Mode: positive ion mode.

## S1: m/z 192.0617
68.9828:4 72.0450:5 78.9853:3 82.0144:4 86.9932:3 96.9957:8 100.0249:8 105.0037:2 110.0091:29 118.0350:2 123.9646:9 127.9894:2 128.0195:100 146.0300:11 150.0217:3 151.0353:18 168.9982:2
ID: Not annotated. It comes off at 832 s.

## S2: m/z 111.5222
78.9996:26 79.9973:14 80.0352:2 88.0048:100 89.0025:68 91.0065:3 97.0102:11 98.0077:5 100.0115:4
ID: No confident match or formula. It comes off at 833 s.

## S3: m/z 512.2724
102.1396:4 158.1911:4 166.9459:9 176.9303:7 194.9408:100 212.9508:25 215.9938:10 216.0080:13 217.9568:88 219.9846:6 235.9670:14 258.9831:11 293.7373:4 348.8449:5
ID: No annotation. It comes off at 836 s.

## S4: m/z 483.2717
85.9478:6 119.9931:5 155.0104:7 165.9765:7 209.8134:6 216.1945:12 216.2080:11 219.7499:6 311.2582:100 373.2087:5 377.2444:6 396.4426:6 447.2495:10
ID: Not annotated. It comes off at 837 s.

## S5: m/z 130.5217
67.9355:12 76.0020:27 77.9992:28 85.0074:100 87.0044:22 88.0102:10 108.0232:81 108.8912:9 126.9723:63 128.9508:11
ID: Not annotated. It comes off at 839 s.

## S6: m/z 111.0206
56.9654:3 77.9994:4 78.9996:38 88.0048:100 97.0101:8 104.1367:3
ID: Unassigned. It comes off at 840 s.

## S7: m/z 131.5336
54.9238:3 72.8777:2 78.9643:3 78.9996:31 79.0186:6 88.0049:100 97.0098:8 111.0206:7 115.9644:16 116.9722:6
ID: No annotation. It comes off at 848 s.

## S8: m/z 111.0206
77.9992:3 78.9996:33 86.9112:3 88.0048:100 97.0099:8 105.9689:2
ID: No annotation. It comes off at 850 s.

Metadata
Organism: Gossypium
Instrument: Q Exactive
Preparation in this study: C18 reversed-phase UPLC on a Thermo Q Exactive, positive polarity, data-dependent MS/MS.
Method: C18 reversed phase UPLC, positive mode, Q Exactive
Material: cotton leaves
Dataset: Massive Cotton pos gutcontent faeces
Repository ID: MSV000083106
